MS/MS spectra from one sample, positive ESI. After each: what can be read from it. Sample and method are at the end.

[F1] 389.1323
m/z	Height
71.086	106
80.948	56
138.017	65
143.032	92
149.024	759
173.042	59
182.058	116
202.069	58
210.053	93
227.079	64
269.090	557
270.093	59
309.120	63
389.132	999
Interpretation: Ion C17H22N2NaO7+, likely [M+Na]+ of C17H22N2O7; structure open. (p = 0.96). tR 0.9 min.
Possible structures for C17H22N2O7 [M+Na]+ (probability): O=CC(NC(Cc1c[nH]c2ccccc12)C(=O)O)C(O)C(O)C(O)CO (in silico), p=17%; Tryptophan 2-C-mannoside, NC(Cc1c(C2OC(CO)C(O)C(O)C2O)[nH]c2ccccc12)C(=O)O, p=8%; O=C(O)C1Cc2c([nH]c3ccccc23)C(C(O)C(O)C(O)C(O)CO)N1, p=4%; none of these, p=71%
Peak assignments: m/z 389.132 precursor; m/z 269.090 C13H14N2NaO3+; m/z 227.079 C11H12N2NaO2+; m/z 210.053 C11H9NNaO2+; m/z 202.069 C6H13NNaO5+; m/z 182.058 C10H9NNaO+; m/z 173.042 C5H10NaO5+; m/z 149.024 C8H5O3+; m/z 143.032 C4H8NaO4+; m/z 138.017 C4H5NNaO3+; m/z 71.086 C5H11+

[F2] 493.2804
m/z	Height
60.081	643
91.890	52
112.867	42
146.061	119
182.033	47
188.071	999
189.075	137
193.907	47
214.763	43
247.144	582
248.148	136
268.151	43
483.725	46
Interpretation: The ion is C28H37N4O4+. (p = 0.97). tR 1.5 min.
Peak assignments: m/z 247.144 C14H19N2O2+; m/z 188.071 C11H10NO2+; m/z 146.061 C9H8NO+; m/z 60.081 C3H10N+

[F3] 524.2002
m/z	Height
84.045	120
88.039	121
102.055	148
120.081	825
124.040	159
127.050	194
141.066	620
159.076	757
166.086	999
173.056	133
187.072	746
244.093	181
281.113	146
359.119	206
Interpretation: Ion C22H30N5O10+, likely [M+H]+ of C22H29N5O10; structure open. Likely class: Polypeptides. (p = 0.98). tR 1.9 min.
Peak assignments: m/z 281.113 C13H17N2O5+; m/z 244.093 C9H14N3O5+; m/z 187.072 C7H11N2O4+; m/z 173.056 C6H9N2O4+; m/z 166.086 C9H12NO2+; m/z 159.076 C6H11N2O3+; m/z 141.066 C6H9N2O2+; m/z 127.050 C5H7N2O2+; m/z 124.040 C6H6NO2+; m/z 120.081 C8H10N+; m/z 102.055 C4H8NO2+; m/z 88.039 C3H6NO2+; m/z 84.045 C4H6NO+

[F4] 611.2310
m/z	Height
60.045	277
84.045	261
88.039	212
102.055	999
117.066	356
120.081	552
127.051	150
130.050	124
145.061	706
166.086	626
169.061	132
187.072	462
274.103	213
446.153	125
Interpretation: Ion C25H35N6O12+, likely [M+H]+ of C25H34N6O12; structure open. Likely class: Polypeptides. (p = 0.99). tR 2.0 min.
Peak assignments: m/z 446.153 C16H24N5O10+; m/z 274.103 C10H16N3O6+; m/z 187.072 C7H11N2O4+; m/z 169.061 C7H9N2O3+; m/z 166.086 C9H12NO2+; m/z 145.061 C5H9N2O3+; m/z 130.050 C5H8NO3+; m/z 127.051 C5H7N2O2+; m/z 120.081 C8H10N+; m/z 117.066 C4H9N2O2+; m/z 102.055 C4H8NO2+; m/z 88.039 C3H6NO2+; m/z 84.045 C4H6NO+; m/z 60.045 C2H6NO+

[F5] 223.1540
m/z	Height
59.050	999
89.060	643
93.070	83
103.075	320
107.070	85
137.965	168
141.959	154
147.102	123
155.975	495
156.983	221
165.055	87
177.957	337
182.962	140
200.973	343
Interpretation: Ion C10H23O5+, likely [M+H]+ of C10H22O5; structure open. Likely class: Organooxygen compounds. (p = 0.99). tR 2.0 min.
Possible structures for C10H22O5 [M+H]+ (probability): Tetraglyme, COCCOCCOCCOCCOC, p=30%; none of these, p=70%
Peak assignments: m/z 147.102 C7H15O3+ (C3H8O2 lost); m/z 107.070 C4H11O3+; m/z 103.075 C5H11O2+; m/z 93.070 C7H9+; m/z 89.060 C4H9O2+; m/z 59.050 C3H7O+

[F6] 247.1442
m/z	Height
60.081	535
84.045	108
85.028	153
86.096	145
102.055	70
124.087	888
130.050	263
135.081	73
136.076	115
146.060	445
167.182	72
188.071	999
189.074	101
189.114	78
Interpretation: The ion is C14H19N2O2+. Likely class: Carboxylic acids and derivatives. (p = 1.00). tR 2.1 min.
Peak assignments: m/z 188.071 C11H10NO2+ (C3H9N lost); m/z 146.060 C9H8NO+; m/z 136.076 C8H10NO+; m/z 135.081 C9H11O+; m/z 102.055 C4H8NO2+; m/z 86.096 C5H12N+; m/z 85.028 C4H5O2+; m/z 84.045 C4H6NO+; m/z 60.081 C3H10N+

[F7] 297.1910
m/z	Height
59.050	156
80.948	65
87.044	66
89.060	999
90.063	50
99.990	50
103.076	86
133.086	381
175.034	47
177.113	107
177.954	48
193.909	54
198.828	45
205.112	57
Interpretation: Ion C13H29O7+, likely [M+H]+ of C13H28O7; structure open. Likely class: Organooxygen compounds. (p = 0.97). tR 2.2 min.
Possible structures for C13H28O7 [M+H]+ (probability): hexaethylene glycol monomethyl ether, COCCOCCOCCOCCOCCOCCO, p=19%; CC(CO)OCCOCCOCCOCCOCCO (in silico), p=11%; OCCCOCCOCCOCCOCCOCCO, p=10%; CC(O)COCCOCCOCCOCCOCCO, p=9%; none of these, p=51%
Peak assignments: m/z 177.113 C8H17O4+; m/z 133.086 C6H13O3+; m/z 103.076 C5H11O2+; m/z 89.060 C4H9O2+; m/z 87.044 C4H7O2+; m/z 59.050 C3H7O+

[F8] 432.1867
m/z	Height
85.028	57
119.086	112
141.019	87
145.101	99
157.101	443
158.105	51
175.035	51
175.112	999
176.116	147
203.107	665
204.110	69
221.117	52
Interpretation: Ion C19H30NO10+, likely [M+NH4]+ of C19H26O10; structure open. (p = 0.94). tR 2.4 min.
Peak assignments: m/z 221.117 C13H17O3+; m/z 203.107 C13H15O2+; m/z 175.112 C12H15O+; m/z 157.101 C12H13+; m/z 145.101 C11H13+; m/z 141.019 C6H5O4+; m/z 119.086 C9H11+; m/z 85.028 C4H5O2+

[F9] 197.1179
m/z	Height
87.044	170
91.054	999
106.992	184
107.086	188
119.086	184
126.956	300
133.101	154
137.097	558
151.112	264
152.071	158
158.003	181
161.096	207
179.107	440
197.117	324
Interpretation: The ion is C11H17O3+. (p = 0.92). tR 2.7 min.
Peak assignments: m/z 197.117 precursor; m/z 179.107 C11H15O2+ (H2O lost); m/z 161.096 C11H13O+ (2 H2O lost); m/z 151.112 C10H15O+ (CH2O2 lost); m/z 137.097 C9H13O+ (C2H4O2 lost); m/z 133.101 C10H13+ (CH2O2 + H2O lost); m/z 119.086 C9H11+ (C2H6O3 lost); m/z 107.086 C8H11+ (C3H6O3 lost); m/z 91.054 C7H7+; m/z 87.044 C4H7O2+

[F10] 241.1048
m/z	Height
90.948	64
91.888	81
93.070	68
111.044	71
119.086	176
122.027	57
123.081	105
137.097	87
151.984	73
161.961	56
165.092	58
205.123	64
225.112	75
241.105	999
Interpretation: Ion C10H18NaO5+, likely [M+Na]+ of C10H18O5; structure open. Another ion of the same compound would help confirm this. (p = 0.93). tR 2.8 min.
Peak assignments: m/z 241.105 precursor; m/z 165.092 C10H13O2+ (H5NaO3 lost); m/z 137.097 C9H13O+; m/z 123.081 C8H11O+; m/z 119.086 C9H11+; m/z 111.044 C6H7O2+; m/z 93.070 C7H9+

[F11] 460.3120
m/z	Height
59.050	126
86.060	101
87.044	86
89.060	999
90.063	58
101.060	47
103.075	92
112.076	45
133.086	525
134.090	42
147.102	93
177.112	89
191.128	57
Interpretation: Ion C20H46NO10+, likely [M+NH4]+ of C20H42O10; structure open. Likely class: Organooxygen compounds. (p = 0.98). tR 2.8 min.
Possible structures for C20H42O10 [M+NH4]+ (probability): CC(O)COC(C)COCCOCCOCCOCCOCCOCCOCCO (in silico), p=9%; CC(CO)OCC(C)OCCOCCOCCOCCOCCOCCOCCO (in silico), p=6%; none of these, p=85%
Peak assignments: m/z 191.128 C9H19O4+; m/z 177.112 C8H17O4+; m/z 147.102 C7H15O3+; m/z 133.086 C6H13O3+; m/z 103.075 C5H11O2+; m/z 101.060 C5H9O2+; m/z 89.060 C4H9O2+; m/z 87.044 C4H7O2+; m/z 59.050 C3H7O+

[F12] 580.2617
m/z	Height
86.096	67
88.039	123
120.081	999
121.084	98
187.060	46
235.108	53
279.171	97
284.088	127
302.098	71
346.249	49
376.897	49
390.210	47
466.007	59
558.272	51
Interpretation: Ion C26H38N5O10+, likely [M+H]+ of C26H37N5O10; structure open. (p = 0.96). tR 2.8 min.
Possible structures for C26H37N5O10 [M+H]+ (probability): CC(C)CC(NC(=O)C(Cc1ccccc1)NC(=O)C(CC(=O)O)NC(=O)CNC(=O)C(N)CCC(=O)O)C(=O)O (in silico), p=6%; CCC(C)C(NC(=O)C(Cc1ccccc1)NC(=O)C(CC(=O)O)NC(=O)CNC(=O)C(N)CCC(=O)O)C(=O)O (in silico), p=4%; none of these, p=90%
Peak assignments: m/z 346.249 C20H32N3O2+; m/z 302.098 C11H16N3O7+; m/z 284.088 C11H14N3O6+; m/z 279.171 C15H23N2O3+; m/z 235.108 C12H15N2O3+; m/z 187.060 C8H11O5+; m/z 120.081 C8H10N+; m/z 88.039 C3H6NO2+; m/z 86.096 C5H12N+

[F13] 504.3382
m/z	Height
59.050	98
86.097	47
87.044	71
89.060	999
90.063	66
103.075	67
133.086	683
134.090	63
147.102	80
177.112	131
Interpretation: Ion C22H50NO11+, likely [M+NH4]+ of C22H46O11; structure open. Likely class: Organooxygen compounds. (p = 0.98). tR 2.8 min.
Possible structures for C22H46O11 [M+NH4]+ (probability): CC(O)COC(C)COCCOCCOCCOCCOCCOCCOCCOCCO (in silico), p=8%; COCCOCCOCCOCCOCCOCCOCCOCCOCCOCCOC, p=8%; COCCOCCOCCOCCOCCOCCOCCOCCOCCOCCCO, p=3%; none of these, p=81%
Peak assignments: m/z 177.112 C8H17O4+; m/z 147.102 C7H15O3+; m/z 133.086 C6H13O3+; m/z 103.075 C5H11O2+; m/z 89.060 C4H9O2+; m/z 87.044 C4H7O2+; m/z 59.050 C3H7O+

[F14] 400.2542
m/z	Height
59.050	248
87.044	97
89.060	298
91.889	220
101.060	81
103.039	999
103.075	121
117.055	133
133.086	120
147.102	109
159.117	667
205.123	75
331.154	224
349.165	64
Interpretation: Ion C17H38NO9+, likely [M+NH4]+ of C17H34O9; structure open. Likely class: Carboxylic acids and derivatives. (p = 0.91). tR 2.9 min.
Possible structures for C17H34O9 [M+NH4]+ (probability): CCOCCOCCOCCOCCOCCOCCOCC(=O)OC, p=14%; CCOC(=O)COCCOCCOCCOCCOCCOCCOC, p=12%; none of these, p=74%
Peak assignments: m/z 205.123 C13H17O2+; m/z 159.117 C12H15+; m/z 147.102 C7H15O3+; m/z 133.086 C6H13O3+; m/z 117.055 C5H9O3+; m/z 103.075 C5H11O2+; m/z 103.039 C4H7O3+; m/z 101.060 C5H9O2+; m/z 89.060 C4H9O2+; m/z 87.044 C4H7O2+; m/z 59.050 C3H7O+

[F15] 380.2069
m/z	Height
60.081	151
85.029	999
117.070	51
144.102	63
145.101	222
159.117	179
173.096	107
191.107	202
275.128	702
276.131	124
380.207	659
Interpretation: Ion C20H30NO6+, likely [M+H]+ of C20H29NO6; structure open. (p = 0.96). tR 3.0 min.
Possible structures for C20H29NO6 [M+H]+ (probability): CC(Cc1ccc(C(C)C(=O)O)cc1)C(=O)OC(CC(=O)[O-])C[N+](C)(C)C (in silico), p=12%; CC(Cc1ccc(C(C)C(=O)OC(CC(=O)[O-])C[N+](C)(C)C)cc1)C(=O)O (in silico), p=6%; none of these, p=82%
Peak assignments: m/z 380.207 precursor; m/z 275.128 C16H19O4+; m/z 191.107 C12H15O2+; m/z 173.096 C12H13O+; m/z 159.117 C12H15+; m/z 145.101 C11H13+; m/z 144.102 C7H14NO2+; m/z 117.070 C9H9+; m/z 85.029 C4H5O2+; m/z 60.081 C3H10N+

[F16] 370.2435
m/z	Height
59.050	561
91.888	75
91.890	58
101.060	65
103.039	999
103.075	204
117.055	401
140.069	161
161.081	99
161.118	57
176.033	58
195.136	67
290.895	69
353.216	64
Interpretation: Ion C16H36NO8+, likely [M+NH4]+ of C16H32O8; structure open. Likely class: Carboxylic acids and derivatives. (p = 0.92). tR 3.0 min.
Possible structures for C16H32O8 [M+NH4]+ (probability): CC(C)(C)OC(=O)COCCOCCOCCOCCOCCO, p=19%; none of these, p=81%
Peak assignments: m/z 161.118 C8H17O3+; m/z 161.081 C7H13O4+; m/z 117.055 C5H9O3+; m/z 103.075 C5H11O2+; m/z 103.039 C4H7O3+; m/z 101.060 C5H9O2+; m/z 59.050 C3H7O+

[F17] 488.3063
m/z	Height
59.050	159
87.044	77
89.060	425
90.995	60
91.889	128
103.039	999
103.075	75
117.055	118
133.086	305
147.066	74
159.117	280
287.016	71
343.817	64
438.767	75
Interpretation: Ion C21H46NO11+, likely [M+NH4]+ of C21H42O11; structure open. Likely class: Carboxylic acids and derivatives. (p = 0.95). tR 3.0 min.
Possible structures for C21H42O11 [M+NH4]+ (probability): CCOC(=O)COCCOCCOCCOCCOCCOCCOCCOCCOC, p=10%; CCOCCOCCOCCOCCOCCOCCOCCOCCOCC(=O)OC, p=5%; CC(C)(C)OC(=O)COCCOCCOCCOCCOCCOCCOCCOCO (in silico), p=4%; none of these, p=81%
Peak assignments: m/z 159.117 C12H15+; m/z 147.066 C6H11O4+; m/z 133.086 C6H13O3+; m/z 117.055 C5H9O3+; m/z 103.075 C5H11O2+; m/z 103.039 C4H7O3+; m/z 89.060 C4H9O2+; m/z 87.044 C4H7O2+; m/z 59.050 C3H7O+

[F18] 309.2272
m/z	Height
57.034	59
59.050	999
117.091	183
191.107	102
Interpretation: Ion C15H33O6+, likely [M+H]+ of C15H32O6; structure open. Likely class: Organooxygen compounds. (p = 0.98). tR 3.1 min.
Possible structures for C15H32O6 [M+H]+ (probability): PPG (5), CC(O)COC(C)COC(C)COC(C)COC(C)CO, p=28%; CC(O)COCC(C)OC(C)COCC(C)OC(C)CO, p=8%; CC(O)COC(C)COCC(C)OCC(C)OCC(C)O, p=4%; OCCCOCCCOCCCOCCCOCCCO, p=3%; none of these, p=57%
Peak assignments: m/z 117.091 C6H13O2+; m/z 59.050 C3H7O+; m/z 57.034 C3H5O+

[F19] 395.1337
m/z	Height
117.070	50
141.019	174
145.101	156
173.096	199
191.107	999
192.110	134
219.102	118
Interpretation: The ion is C19H23O9+. (p = 0.92). tR 3.1 min.
Possible structures for C19H24O10 [M+H-H2O]+ (probability): CC(Cc1ccc(C(C)C(=O)OC2OC(C(=O)O)C(O)C(O)C2O)cc1)C(=O)O, p=30%; none of these, p=70%
Peak assignments: m/z 219.102 C13H15O3+; m/z 191.107 C12H15O2+; m/z 173.096 C12H13O+; m/z 145.101 C11H13+; m/z 141.019 C6H5O4+; m/z 117.070 C9H9+

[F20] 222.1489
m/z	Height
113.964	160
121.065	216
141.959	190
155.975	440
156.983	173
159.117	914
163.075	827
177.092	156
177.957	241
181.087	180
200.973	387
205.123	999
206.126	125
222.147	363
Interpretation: The ion is C13H20NO2+. (p = 1.00). tR 3.4 min.
Peak assignments: m/z 222.147 precursor; m/z 205.123 C13H17O2+ (NH3 lost); m/z 177.092 C11H13O2+ (C2H7N lost); m/z 163.075 C10H11O2+ (C3H9N lost); m/z 159.117 C12H15+ (CH5NO2 lost); m/z 121.065 C8H9O+

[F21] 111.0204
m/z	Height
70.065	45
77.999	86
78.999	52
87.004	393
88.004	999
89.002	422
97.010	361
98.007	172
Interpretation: No annotation. tR 3.4 min.

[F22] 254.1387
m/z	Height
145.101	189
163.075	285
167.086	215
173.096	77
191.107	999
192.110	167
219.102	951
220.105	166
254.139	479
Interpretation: [M+NH4]+ of C13H16O4: Ibuprofen carboxy acid, CC(Cc1ccc(C(C)C(=O)O)cc1)C(=O)O. Likely class: Phenylpropanoic acids. (p = 0.92). tR 3.5 min.
Possible structures for C13H16O4 [M+NH4]+ (probability): Ibuprofen carboxy acid, CC(Cc1ccc(C(C)C(=O)O)cc1)C(=O)O, p=92%; none of these, p=8%
Peak assignments: m/z 254.139 precursor; m/z 219.102 C13H15O3+ (H2O + NH3 lost); m/z 191.107 C12H15O2+ (CH5NO2 lost); m/z 173.096 C12H13O+ (CH7NO3 lost); m/z 163.075 C10H11O2+ (C3H9NO2 lost); m/z 145.101 C11H13+

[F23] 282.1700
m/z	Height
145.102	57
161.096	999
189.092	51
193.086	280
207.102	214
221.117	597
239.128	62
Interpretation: The ion is C15H24NO4+. (p = 0.99). tR 3.5 min.
Peak assignments: m/z 239.128 C13H19O4+ (C2H5N lost); m/z 221.117 C13H17O3+ (C2H7NO lost); m/z 207.102 C12H15O3+ (C3H9NO lost); m/z 193.086 C11H13O3+ (C4H11NO lost); m/z 189.092 C12H13O2+ (C3H11NO2 lost); m/z 161.096 C11H13O+; m/z 145.102 C11H13+

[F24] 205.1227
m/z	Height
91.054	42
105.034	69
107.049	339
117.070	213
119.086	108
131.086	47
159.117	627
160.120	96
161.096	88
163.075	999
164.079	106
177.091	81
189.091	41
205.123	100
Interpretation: [M+H-H2O]+ of C13H18O3: 2-Hydroxyibuprofen, CC(C(=O)O)c1ccc(CC(C)(C)O)cc1. Likely class: Phenylpropanoic acids. (p = 0.92). tR 3.6 min.
Possible structures for C13H18O3 [M+H-H2O]+ (probability): 2-Hydroxyibuprofen, CC(C(=O)O)c1ccc(CC(C)(C)O)cc1, p=92%; 1-Hydroxyibuprofen, CC(C(=O)O)c1ccc(C(O)C(C)C)cc1, p=3%; none of these, p=5%
Peak assignments: m/z 205.123 precursor; m/z 189.091 C12H13O2+ (CH4 lost); m/z 177.091 C11H13O2+ (C2H4 lost); m/z 163.075 C10H11O2+ (C3H6 lost); m/z 161.096 C11H13O+ (C2H4O lost); m/z 159.117 C12H15+ (CH2O2 lost); m/z 131.086 C10H11+ (C3H6O2 lost); m/z 119.086 C9H11+ (C4H6O2 lost); m/z 117.070 C9H9+ (C4H8O2 lost); m/z 107.049 C7H7O+ (C6H10O lost); m/z 105.034 C7H5O+; m/z 91.054 C7H7+ benzyl/tropylium

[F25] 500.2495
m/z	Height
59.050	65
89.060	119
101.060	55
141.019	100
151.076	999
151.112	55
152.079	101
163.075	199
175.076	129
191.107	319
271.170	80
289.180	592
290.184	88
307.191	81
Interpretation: Ion C24H38NO10+, likely [M+NH4]+ of C24H34O10; structure open. (p = 0.96). tR 3.8 min.
Peak assignments: m/z 307.191 C18H27O4+; m/z 289.180 C18H25O3+; m/z 271.170 C18H23O2+; m/z 191.107 C12H15O2+; m/z 175.076 C11H11O2+; m/z 163.075 C10H11O2+; m/z 151.112 C10H15O+; m/z 151.076 C9H11O2+; m/z 141.019 C6H5O4+; m/z 101.060 C5H9O2+; m/z 89.060 C4H9O2+; m/z 59.050 C3H7O+

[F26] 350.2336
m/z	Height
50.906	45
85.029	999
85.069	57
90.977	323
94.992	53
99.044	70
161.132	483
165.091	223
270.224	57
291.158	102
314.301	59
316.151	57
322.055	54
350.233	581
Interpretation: The ion is C20H32NO4+. (p = 1.00). tR 3.9 min.
Peak assignments: m/z 350.233 precursor; m/z 165.091 C10H13O2+; m/z 161.132 C12H17+; m/z 99.044 C5H7O2+; m/z 85.029 C4H5O2+

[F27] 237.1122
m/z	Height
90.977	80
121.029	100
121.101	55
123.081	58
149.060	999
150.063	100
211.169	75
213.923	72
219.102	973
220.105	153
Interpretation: Ion C13H17O4+, likely [M+H]+ of C13H16O4; structure open. (p = 1.00). tR 3.9 min.
Peak assignments: m/z 219.102 C13H15O3+ (H2O lost); m/z 149.060 C9H9O2+ (C4H8O2 lost); m/z 123.081 C8H11O+; m/z 121.101 C9H13+; m/z 121.029 C7H5O2+

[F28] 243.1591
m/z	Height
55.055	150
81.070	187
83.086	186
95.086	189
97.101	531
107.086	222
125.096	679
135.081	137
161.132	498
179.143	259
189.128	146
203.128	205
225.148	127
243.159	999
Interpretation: Level 3: related to the [M+H]+ ion of Dodecanedioic acid, O=C(O)CCCCCCCCCCC(=O)O, with +C (+12.0000 Da). Formula C13H22O4, [M+H]+. The link is tentative. tR 4.0 min.
Peak assignments: m/z 243.159 precursor; m/z 225.148 C13H21O3+ (H2O lost); m/z 189.128 C13H17O+ (3 H2O lost); m/z 179.143 C12H19O+ (CH2O2 + H2O lost); m/z 161.132 C12H17+ (CH6O4 lost); m/z 125.096 C8H13O+; m/z 107.086 C8H11+; m/z 97.101 C7H13+; m/z 95.086 C7H11+; m/z 83.086 C6H11+; m/z 81.070 C6H9+; m/z 55.055 C4H7+

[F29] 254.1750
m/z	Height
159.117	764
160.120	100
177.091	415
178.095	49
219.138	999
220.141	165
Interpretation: Ion C14H24NO3+, likely [M+NH4]+ of C14H20O3; structure open. Likely class: Prenol lipids. (p = 0.99). tR 4.0 min.
Peak assignments: m/z 219.138 C14H19O2+ (H2O + NH3 lost); m/z 177.091 C11H13O2+ (C3H11NO lost); m/z 159.117 C12H15+ (C2H9NO3 lost)

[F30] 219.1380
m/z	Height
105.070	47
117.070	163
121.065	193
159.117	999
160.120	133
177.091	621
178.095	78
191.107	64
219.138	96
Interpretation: The ion is C14H19O2+. (p = 1.00). tR 4.0 min.
Peak assignments: m/z 219.138 precursor; m/z 191.107 C12H15O2+ (C2H4 lost); m/z 177.091 C11H13O2+ (C3H6 lost); m/z 159.117 C12H15+ (C2H4O2 lost); m/z 121.065 C8H9O+ (C6H10O lost); m/z 117.070 C9H9+; m/z 105.070 C8H9+

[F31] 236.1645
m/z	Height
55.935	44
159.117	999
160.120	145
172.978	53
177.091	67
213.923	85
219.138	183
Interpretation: The ion is C14H22NO2+. (p = 0.99). tR 4.0 min.
Peak assignments: m/z 219.138 C14H19O2+ (NH3 lost); m/z 177.091 C11H13O2+ (C3H9N lost); m/z 159.117 C12H15+ (C2H7NO2 lost)

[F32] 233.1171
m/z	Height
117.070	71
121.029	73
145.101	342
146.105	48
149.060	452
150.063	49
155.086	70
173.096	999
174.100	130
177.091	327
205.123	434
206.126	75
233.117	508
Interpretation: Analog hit: Ibuprofen carboxy acid | CC(Cc1ccc(C(C)C(=O)O)cc1)C(=O)O | [M+H-H2O]+ | delta +14.0157 | +CH2. That gives C14H17O3+. Reads as one more CH2 (methylated form or homolog). The scaffold is a hypothesis. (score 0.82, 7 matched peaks). tR 4.1 min.
Peak assignments: m/z 233.117 precursor; m/z 205.123 C13H17O2+ (CO lost); m/z 177.091 C11H13O2+ (C3H4O lost); m/z 173.096 C12H13O+ (C2H4O2 lost); m/z 155.086 C12H11+ (C2H6O3 lost); m/z 145.101 C11H13+ (C3H4O3 lost); m/z 117.070 C9H9+

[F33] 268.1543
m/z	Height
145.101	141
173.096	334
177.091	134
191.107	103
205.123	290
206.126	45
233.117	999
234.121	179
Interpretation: The ion is C14H22NO4+. (p = 1.00). tR 4.1 min.
Peak assignments: m/z 233.117 C14H17O3+ (H2O + NH3 lost); m/z 205.123 C13H17O2+ (CH5NO2 lost); m/z 191.107 C12H15O2+ (C2H7NO2 lost); m/z 177.091 C11H13O2+ (C3H9NO2 lost); m/z 173.096 C12H13O+ (C2H9NO3 lost); m/z 145.101 C11H13+

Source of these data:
Organism or sample type: Homo sapiens
MS platform: Q Exactive
Study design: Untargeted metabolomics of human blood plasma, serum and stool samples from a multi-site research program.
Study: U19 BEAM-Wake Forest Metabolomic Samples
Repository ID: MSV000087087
